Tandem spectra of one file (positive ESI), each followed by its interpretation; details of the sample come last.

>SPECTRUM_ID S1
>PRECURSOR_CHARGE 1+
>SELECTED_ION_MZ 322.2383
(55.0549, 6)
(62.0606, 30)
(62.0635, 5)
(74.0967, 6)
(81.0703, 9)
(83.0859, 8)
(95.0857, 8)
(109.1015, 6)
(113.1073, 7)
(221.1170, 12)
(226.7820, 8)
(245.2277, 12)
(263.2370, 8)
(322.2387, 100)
Tentative composition C19H32NO3+. RT 714 s.
Peak assignments: m/z 322.2387 C19H32NO3+ (precursor); m/z 263.2370 C18H31O+; m/z 245.2277 C18H29+; m/z 221.1170 C13H17O3+; m/z 109.1015 C8H13+; m/z 95.0857 C7H11+; m/z 83.0859 C6H11+; m/z 81.0703 C6H9+; m/z 74.0967 C4H12N+; m/z 62.0606 C2H8NO+; m/z 55.0549 C4H7+

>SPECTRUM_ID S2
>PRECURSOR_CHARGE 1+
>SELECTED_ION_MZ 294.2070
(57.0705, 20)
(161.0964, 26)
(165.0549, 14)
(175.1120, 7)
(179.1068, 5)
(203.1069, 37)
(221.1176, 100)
The ion is C17H28NO3+. Likely class: Benzene and substituted derivatives. RT 714 s.
Peak assignments: m/z 221.1176 C13H17O3+; m/z 179.1068 C11H15O2+; m/z 175.1120 C12H15O+; m/z 165.0549 C9H9O3+; m/z 161.0964 C11H13O+; m/z 57.0705 C4H9+

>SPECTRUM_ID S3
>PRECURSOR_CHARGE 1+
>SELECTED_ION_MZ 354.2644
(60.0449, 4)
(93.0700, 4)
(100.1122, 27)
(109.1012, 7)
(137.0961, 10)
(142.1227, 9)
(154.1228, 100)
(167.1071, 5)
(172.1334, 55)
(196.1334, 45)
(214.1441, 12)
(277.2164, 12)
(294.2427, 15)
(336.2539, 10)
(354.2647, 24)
The ion is C20H36NO4+. RT 677 s.
Peak assignments: m/z 354.2647 C20H36NO4+ (precursor); m/z 336.2539 C20H34NO3+; m/z 294.2427 C18H32NO2+; m/z 277.2164 C18H29O2+; m/z 214.1441 C11H20NO3+; m/z 196.1334 C11H18NO2+; m/z 172.1334 C9H18NO2+; m/z 167.1071 C10H15O2+; m/z 154.1228 C9H16NO+; m/z 142.1227 C8H16NO+; m/z 137.0961 C9H13O+; m/z 109.1012 C8H13+; m/z 100.1122 C6H14N+; m/z 93.0700 C7H9+; m/z 60.0449 C2H6NO+

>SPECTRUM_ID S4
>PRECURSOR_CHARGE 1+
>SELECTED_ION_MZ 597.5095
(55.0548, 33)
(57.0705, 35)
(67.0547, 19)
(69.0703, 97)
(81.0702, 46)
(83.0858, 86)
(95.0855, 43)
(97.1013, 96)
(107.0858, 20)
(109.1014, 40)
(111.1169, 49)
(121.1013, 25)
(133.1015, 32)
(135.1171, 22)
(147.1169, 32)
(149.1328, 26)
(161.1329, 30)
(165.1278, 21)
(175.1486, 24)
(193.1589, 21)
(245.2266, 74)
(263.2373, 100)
The ion is C36H69O6+. Likely class: Fatty Acyls. RT 718 s.
Peak assignments: m/z 263.2373 C18H31O+; m/z 245.2266 C18H29+; m/z 193.1589 C13H21O+; m/z 175.1486 C13H19+; m/z 165.1278 C11H17O+; m/z 161.1329 C12H17+; m/z 149.1328 C11H17+; m/z 147.1169 C11H15+; m/z 135.1171 C10H15+; m/z 133.1015 C10H13+; m/z 121.1013 C9H13+; m/z 111.1169 C8H15+; m/z 109.1014 C8H13+; m/z 107.0858 C8H11+; m/z 97.1013 C7H13+; m/z 95.0855 C7H11+; m/z 83.0858 C6H11+; m/z 81.0702 C6H9+; m/z 69.0703 C5H9+; m/z 67.0547 C5H7+; m/z 57.0705 C4H9+; m/z 55.0548 C4H7+

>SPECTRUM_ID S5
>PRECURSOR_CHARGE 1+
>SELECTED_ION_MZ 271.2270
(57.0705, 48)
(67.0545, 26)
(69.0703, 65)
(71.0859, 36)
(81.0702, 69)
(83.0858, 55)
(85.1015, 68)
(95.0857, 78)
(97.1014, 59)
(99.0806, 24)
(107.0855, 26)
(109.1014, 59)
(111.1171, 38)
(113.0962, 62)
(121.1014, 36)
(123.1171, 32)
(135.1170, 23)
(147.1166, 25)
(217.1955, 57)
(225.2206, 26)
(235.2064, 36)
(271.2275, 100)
Level 3: related to the [M+H-H2O]+ ion of 8-hydroxy-8-(3-octyloxiran-2-yl)octanoic acid, CCCCCCCCC1OC1C(O)CCCCCCC(=O)O, with -C2H2 (-26.0157 Da). (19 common, 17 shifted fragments) That gives C16H31O3+. The scaffold is a hypothesis. RT 713 s.
Peak assignments: m/z 271.2275 C16H31O3+ (precursor); m/z 235.2064 C16H27O+; m/z 217.1955 C16H25+; m/z 147.1166 C11H15+; m/z 135.1170 C10H15+; m/z 123.1171 C9H15+; m/z 121.1014 C9H13+; m/z 111.1171 C8H15+; m/z 109.1014 C8H13+; m/z 107.0855 C8H11+; m/z 99.0806 C6H11O+; m/z 97.1014 C7H13+; m/z 95.0857 C7H11+; m/z 85.1015 C6H13+; m/z 83.0858 C6H11+; m/z 81.0702 C6H9+; m/z 71.0859 C5H11+; m/z 69.0703 C5H9+; m/z 67.0545 C5H7+; m/z 57.0705 C4H9+

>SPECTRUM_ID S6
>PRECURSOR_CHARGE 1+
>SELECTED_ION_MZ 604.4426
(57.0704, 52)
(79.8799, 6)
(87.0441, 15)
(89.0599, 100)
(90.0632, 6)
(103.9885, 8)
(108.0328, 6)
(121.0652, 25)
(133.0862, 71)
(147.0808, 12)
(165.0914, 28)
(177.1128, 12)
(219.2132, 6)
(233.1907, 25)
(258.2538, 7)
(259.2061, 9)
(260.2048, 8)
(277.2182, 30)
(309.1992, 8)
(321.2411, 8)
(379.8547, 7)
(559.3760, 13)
C32H62NO9+; most likely C32H58O9 as [M+NH4]+. No structure assigned. Likely class: Benzene and substituted derivatives. RT 712 s.
Ranked candidates for C32H58O9 [M+NH4]+: CCOCCOCCOCCOCCOCCOCCOCCOCCOc1ccc(C(C)(C)CC(C)(C)C)cc1 (in silico) (18%); something else (82%)
Peak assignments: m/z 259.2061 C18H27O+; m/z 233.1907 C16H25O+; m/z 165.0914 C10H13O2+; m/z 147.0808 C10H11O+; m/z 121.0652 C8H9O+; m/z 87.0441 C4H7O2+; m/z 57.0704 C4H9+

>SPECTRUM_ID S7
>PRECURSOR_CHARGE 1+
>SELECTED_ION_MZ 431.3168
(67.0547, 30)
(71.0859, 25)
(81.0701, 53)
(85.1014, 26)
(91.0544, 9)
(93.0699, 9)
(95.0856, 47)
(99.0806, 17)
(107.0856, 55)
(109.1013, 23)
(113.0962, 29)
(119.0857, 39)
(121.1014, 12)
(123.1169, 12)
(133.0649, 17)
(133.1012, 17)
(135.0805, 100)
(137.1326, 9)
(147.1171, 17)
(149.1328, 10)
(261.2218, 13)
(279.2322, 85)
The ion is C27H43O4+. RT 672 s.
Peak assignments: m/z 279.2322 C18H31O2+; m/z 261.2218 C18H29O+; m/z 149.1328 C11H17+; m/z 147.1171 C11H15+; m/z 137.1326 C10H17+; m/z 135.0805 C9H11O+; m/z 133.1012 C10H13+; m/z 133.0649 C9H9O+; m/z 123.1169 C9H15+; m/z 121.1014 C9H13+; m/z 119.0857 C9H11+; m/z 113.0962 C7H13O+; m/z 109.1013 C8H13+; m/z 107.0856 C8H11+; m/z 99.0806 C6H11O+; m/z 95.0856 C7H11+; m/z 93.0699 C7H9+; m/z 91.0544 C7H7+; m/z 85.1014 C6H13+; m/z 81.0701 C6H9+; m/z 71.0859 C5H11+; m/z 67.0547 C5H7+

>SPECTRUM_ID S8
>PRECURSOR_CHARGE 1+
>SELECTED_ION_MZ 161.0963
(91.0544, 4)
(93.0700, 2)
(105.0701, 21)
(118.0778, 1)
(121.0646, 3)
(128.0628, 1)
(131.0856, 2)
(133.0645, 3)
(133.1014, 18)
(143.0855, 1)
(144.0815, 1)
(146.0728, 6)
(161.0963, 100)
The ion is C11H13O+. RT 714 s.
Peak assignments: m/z 161.0963 C11H13O+ (precursor); m/z 146.0728 C10H10O+•; m/z 143.0855 C11H11+; m/z 133.1014 C10H13+; m/z 133.0645 C9H9O+; m/z 131.0856 C10H11+; m/z 121.0646 C8H9O+; m/z 105.0701 C8H9+; m/z 93.0700 C7H9+; m/z 91.0544 C7H7+

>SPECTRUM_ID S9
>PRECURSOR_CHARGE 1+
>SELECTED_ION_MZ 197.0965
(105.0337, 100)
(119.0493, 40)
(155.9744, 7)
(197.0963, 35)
The ion is C14H13O+. Likely class: Benzene and substituted derivatives. RT 694 s.
Peak assignments: m/z 197.0963 C14H13O+ (precursor); m/z 119.0493 C8H7O+; m/z 105.0337 C7H5O+

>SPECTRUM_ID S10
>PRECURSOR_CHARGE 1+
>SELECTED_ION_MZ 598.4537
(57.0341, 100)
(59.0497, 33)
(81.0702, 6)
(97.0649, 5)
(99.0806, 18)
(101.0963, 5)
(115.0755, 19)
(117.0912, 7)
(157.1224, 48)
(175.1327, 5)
C30H64NO10+; most likely C30H60O10 as [M+NH4]+. No structure assigned. Likely class: Organooxygen compounds. RT 704 s.
Ranked candidates for C30H60O10 [M+NH4]+: C=CCOCC(C)OCC(C)OCC(C)OCC(C)OCC(C)OCC(C)OCC(C)OCC(C)OCC(C)O (in silico) (18%); C=CCOC(C)COC(C)COC(C)COC(C)COC(C)COC(C)COC(C)COC(C)COC(C)CO (in silico) (5%); something else (77%)
Peak assignments: m/z 175.1327 C9H19O3+; m/z 157.1224 C9H17O2+; m/z 117.0912 C6H13O2+; m/z 115.0755 C6H11O2+; m/z 101.0963 C6H13O+; m/z 99.0806 C6H11O+; m/z 97.0649 C6H9O+; m/z 81.0702 C6H9+; m/z 59.0497 C3H7O+; m/z 57.0341 C3H5O+

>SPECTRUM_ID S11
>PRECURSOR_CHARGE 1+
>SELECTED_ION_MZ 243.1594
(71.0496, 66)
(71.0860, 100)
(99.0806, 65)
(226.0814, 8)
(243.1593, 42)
The ion is C13H23O4+. RT 652 s.
Ranked candidates for C13H24O5 [M+H-H2O]+: (3-butanoyloxy-2-hydroxypropyl) hexanoate, CCCCCC(=O)OCC(O)COC(=O)CCC (13%); (1-butanoyloxy-3-hydroxypropan-2-yl) hexanoate, CCCCCC(=O)OC(CO)COC(=O)CCC (in silico) (4%); something else (83%)
Peak assignments: m/z 243.1593 C13H23O4+ (precursor); m/z 99.0806 C6H11O+; m/z 71.0860 C5H11+; m/z 71.0496 C4H7O+

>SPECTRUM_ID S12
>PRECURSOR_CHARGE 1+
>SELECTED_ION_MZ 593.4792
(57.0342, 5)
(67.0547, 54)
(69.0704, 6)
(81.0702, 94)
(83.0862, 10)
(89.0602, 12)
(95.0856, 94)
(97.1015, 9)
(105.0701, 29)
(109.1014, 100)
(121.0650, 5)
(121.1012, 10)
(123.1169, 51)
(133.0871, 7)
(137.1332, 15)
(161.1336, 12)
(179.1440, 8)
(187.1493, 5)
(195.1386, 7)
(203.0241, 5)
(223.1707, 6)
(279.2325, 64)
The ion is C36H65O6+. RT 703 s.
Peak assignments: m/z 279.2325 C18H31O2+; m/z 195.1386 C12H19O2+; m/z 187.1493 C14H19+; m/z 179.1440 C12H19O+; m/z 161.1336 C12H17+; m/z 137.1332 C10H17+; m/z 123.1169 C9H15+; m/z 121.1012 C9H13+; m/z 121.0650 C8H9O+; m/z 109.1014 C8H13+; m/z 105.0701 C8H9+; m/z 97.1015 C7H13+; m/z 95.0856 C7H11+; m/z 83.0862 C6H11+; m/z 81.0702 C6H9+; m/z 69.0704 C5H9+; m/z 67.0547 C5H7+; m/z 57.0342 C3H5O+

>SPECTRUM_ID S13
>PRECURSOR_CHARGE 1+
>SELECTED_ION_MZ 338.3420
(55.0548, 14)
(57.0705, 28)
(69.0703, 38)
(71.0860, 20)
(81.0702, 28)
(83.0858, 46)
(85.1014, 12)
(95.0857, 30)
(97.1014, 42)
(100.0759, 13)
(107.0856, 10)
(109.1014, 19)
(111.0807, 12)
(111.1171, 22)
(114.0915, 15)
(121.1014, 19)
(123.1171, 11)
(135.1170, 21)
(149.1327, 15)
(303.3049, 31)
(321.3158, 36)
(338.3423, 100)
The ion is C22H44NO+. Likely class: Fatty Acyls. RT 841 s.
Peak assignments: m/z 338.3423 C22H44NO+ (precursor); m/z 321.3158 C22H41O+; m/z 303.3049 C22H39+; m/z 149.1327 C11H17+; m/z 135.1170 C10H15+; m/z 123.1171 C9H15+; m/z 121.1014 C9H13+; m/z 114.0915 C6H12NO+; m/z 111.1171 C8H15+; m/z 111.0807 C7H11O+; m/z 109.1014 C8H13+; m/z 107.0856 C8H11+; m/z 100.0759 C5H10NO+; m/z 97.1014 C7H13+; m/z 95.0857 C7H11+; m/z 85.1014 C6H13+; m/z 83.0858 C6H11+; m/z 81.0702 C6H9+; m/z 71.0860 C5H11+; m/z 69.0703 C5H9+; m/z 57.0705 C4H9+; m/z 55.0548 C4H7+

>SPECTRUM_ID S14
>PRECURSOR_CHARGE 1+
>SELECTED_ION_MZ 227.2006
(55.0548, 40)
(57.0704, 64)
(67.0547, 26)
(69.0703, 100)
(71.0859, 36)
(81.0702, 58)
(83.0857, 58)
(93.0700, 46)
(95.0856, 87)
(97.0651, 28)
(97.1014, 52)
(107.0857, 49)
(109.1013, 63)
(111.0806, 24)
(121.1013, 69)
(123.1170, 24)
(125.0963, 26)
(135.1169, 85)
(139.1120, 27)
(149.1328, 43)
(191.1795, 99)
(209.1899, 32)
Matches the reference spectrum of FA 14:1: C14H26O2, ion [M+H]+. Double-bond position and branching are not determined. Class: fatty acid. RT 688 s.
Peak assignments: m/z 209.1899 C14H25O+; m/z 191.1795 C14H23+; m/z 149.1328 C11H17+; m/z 139.1120 C9H15O+; m/z 125.0963 C8H13O+; m/z 123.1170 C9H15+; m/z 121.1013 C9H13+; m/z 111.0806 C7H11O+; m/z 109.1013 C8H13+; m/z 107.0857 C8H11+; m/z 97.1014 C7H13+; m/z 97.0651 C6H9O+; m/z 95.0856 C7H11+; m/z 93.0700 C7H9+; m/z 83.0857 C6H11+; m/z 81.0702 C6H9+; m/z 71.0859 C5H11+; m/z 69.0703 C5H9+; m/z 67.0547 C5H7+; m/z 57.0704 C4H9+; m/z 55.0548 C4H7+

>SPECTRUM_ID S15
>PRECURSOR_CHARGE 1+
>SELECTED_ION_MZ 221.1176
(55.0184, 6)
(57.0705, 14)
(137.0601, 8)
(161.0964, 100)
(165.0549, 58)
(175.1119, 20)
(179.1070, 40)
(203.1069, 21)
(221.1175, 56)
The ion is C13H17O3+. RT 712 s.
Peak assignments: m/z 221.1175 C13H17O3+ (precursor); m/z 203.1069 C13H15O2+; m/z 179.1070 C11H15O2+; m/z 175.1119 C12H15O+; m/z 165.0549 C9H9O3+; m/z 161.0964 C11H13O+; m/z 137.0601 C8H9O2+; m/z 57.0705 C4H9+; m/z 55.0184 C3H3O+

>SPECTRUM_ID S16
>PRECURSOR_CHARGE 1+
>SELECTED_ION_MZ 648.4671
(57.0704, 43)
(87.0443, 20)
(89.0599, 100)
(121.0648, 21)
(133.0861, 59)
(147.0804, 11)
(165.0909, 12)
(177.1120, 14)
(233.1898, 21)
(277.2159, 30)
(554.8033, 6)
C34H66NO10+; most likely C34H62O10 as [M+NH4]+. No structure assigned. Likely class: Benzene and substituted derivatives. RT 710 s.
Ranked candidates for C34H62O10 [M+NH4]+: CCOCCOCCOCCOCCOCCOCCOCCOCCOCCOc1ccc(C(C)(C)CC(C)(C)C)cc1 (in silico) (19%); something else (81%)
Peak assignments: m/z 277.2159 C18H29O2+; m/z 233.1898 C16H25O+; m/z 165.0909 C10H13O2+; m/z 147.0804 C10H11O+; m/z 121.0648 C8H9O+; m/z 87.0443 C4H7O2+; m/z 57.0704 C4H9+

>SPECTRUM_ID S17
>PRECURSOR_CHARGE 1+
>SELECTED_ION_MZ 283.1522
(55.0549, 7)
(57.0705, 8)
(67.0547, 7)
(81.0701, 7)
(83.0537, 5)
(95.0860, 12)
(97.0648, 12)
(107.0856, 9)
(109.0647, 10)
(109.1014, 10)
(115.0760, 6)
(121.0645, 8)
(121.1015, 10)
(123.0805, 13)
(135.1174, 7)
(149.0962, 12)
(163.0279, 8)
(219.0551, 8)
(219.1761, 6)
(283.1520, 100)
The ion is C13H24NaO5+. This ion alone may not settle the call. RT 653 s.
Peak assignments: m/z 283.1520 C13H24NaO5+ (precursor); m/z 149.0962 C10H13O+; m/z 135.1174 C10H15+; m/z 123.0805 C8H11O+; m/z 121.1015 C9H13+; m/z 121.0645 C8H9O+; m/z 115.0760 C6H11O2+; m/z 109.1014 C8H13+; m/z 109.0647 C7H9O+; m/z 107.0856 C8H11+; m/z 97.0648 C6H9O+; m/z 95.0860 C7H11+; m/z 81.0701 C6H9+; m/z 67.0547 C5H7+; m/z 57.0705 C4H9+; m/z 55.0549 C4H7+

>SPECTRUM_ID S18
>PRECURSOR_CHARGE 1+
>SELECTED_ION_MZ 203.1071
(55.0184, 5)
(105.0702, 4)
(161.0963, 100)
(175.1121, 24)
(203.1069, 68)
The ion is C13H15O2+. RT 714 s.
Peak assignments: m/z 203.1069 C13H15O2+ (precursor); m/z 175.1121 C12H15O+; m/z 161.0963 C11H13O+; m/z 105.0702 C8H9+; m/z 55.0184 C3H3O+

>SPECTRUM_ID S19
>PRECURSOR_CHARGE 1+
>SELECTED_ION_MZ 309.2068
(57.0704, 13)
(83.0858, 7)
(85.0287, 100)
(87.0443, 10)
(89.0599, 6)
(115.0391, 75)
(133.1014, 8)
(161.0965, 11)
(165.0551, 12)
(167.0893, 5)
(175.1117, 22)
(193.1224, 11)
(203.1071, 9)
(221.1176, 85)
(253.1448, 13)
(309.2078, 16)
The ion is C18H29O4+. RT 710 s.
Peak assignments: m/z 309.2078 C18H29O4+ (precursor); m/z 253.1448 C14H21O4+; m/z 221.1176 C13H17O3+; m/z 193.1224 C12H17O2+; m/z 175.1117 C12H15O+; m/z 165.0551 C9H9O3+; m/z 161.0965 C11H13O+; m/z 133.1014 C10H13+; m/z 115.0391 C5H7O3+; m/z 87.0443 C4H7O2+; m/z 85.0287 C4H5O2+; m/z 83.0858 C6H11+; m/z 57.0704 C4H9+

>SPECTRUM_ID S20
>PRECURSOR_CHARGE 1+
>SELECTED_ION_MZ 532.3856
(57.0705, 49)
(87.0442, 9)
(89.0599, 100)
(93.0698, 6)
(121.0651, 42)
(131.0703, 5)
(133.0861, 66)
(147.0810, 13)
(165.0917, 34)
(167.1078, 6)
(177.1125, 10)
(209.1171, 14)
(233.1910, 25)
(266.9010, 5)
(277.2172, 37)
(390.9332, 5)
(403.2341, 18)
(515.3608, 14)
The ion is C28H54NO8+. Likely class: Benzene and substituted derivatives. RT 713 s.
Peak assignments: m/z 403.2341 C20H35O8+; m/z 277.2172 C18H29O2+; m/z 233.1910 C16H25O+; m/z 209.1171 C12H17O3+; m/z 167.1078 C10H15O2+; m/z 165.0917 C10H13O2+; m/z 147.0810 C10H11O+; m/z 131.0703 C6H11O3+; m/z 121.0651 C8H9O+; m/z 93.0698 C7H9+; m/z 87.0442 C4H7O2+; m/z 57.0705 C4H9+

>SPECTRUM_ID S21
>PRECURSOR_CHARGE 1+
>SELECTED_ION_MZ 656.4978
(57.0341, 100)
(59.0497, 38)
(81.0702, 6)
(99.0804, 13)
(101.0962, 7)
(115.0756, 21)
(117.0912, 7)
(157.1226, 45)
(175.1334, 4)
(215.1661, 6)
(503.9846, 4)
C33H70NO11+; most likely C33H66O11 as [M+NH4]+. No structure assigned. Likely class: Organooxygen compounds. RT 718 s.
Ranked candidates for C33H66O11 [M+NH4]+: C=CCOCC(C)OCC(C)OCC(C)OCC(C)OCC(C)OCC(C)OCC(C)OCC(C)OCC(C)OCC(C)O (in silico) (10%); C=CCOC(C)COC(C)COC(C)COC(C)COC(C)COC(C)COC(C)COC(C)COC(C)COC(C)CO (in silico) (8%); CCC(C)(C)C(=O)OCC(C)OCC(C)OCC(C)OCC(C)OCC(C)OCC(C)OCC(C)OCC(C)OCC(C)O (3%); C=CCOCCCOCCCOCCCOCCCOCCCOCCCOCCCOCCCOCCCOCC(C)O (3%); something else (76%)
Peak assignments: m/z 175.1334 C9H19O3+; m/z 157.1226 C9H17O2+; m/z 117.0912 C6H13O2+; m/z 115.0756 C6H11O2+; m/z 101.0962 C6H13O+; m/z 99.0804 C6H11O+; m/z 81.0702 C6H9+; m/z 59.0497 C3H7O+; m/z 57.0341 C3H5O+

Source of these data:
Organism or sample type: Bacteroides thetaiotaomicron
MS platform: Q Exactive
Preparation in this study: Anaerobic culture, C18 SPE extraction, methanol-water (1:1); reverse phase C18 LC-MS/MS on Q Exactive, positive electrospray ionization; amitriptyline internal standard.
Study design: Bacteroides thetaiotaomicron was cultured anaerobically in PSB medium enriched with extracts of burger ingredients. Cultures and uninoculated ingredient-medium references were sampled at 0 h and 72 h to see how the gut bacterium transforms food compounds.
Sample: extract: C18 SPE, methanol-water (1:1); treatment: Burger extract; time: 0 h; method: C18 reverse phase, positive mode, Q Exactive; strain: VPI-5482; medium: PSB
Title: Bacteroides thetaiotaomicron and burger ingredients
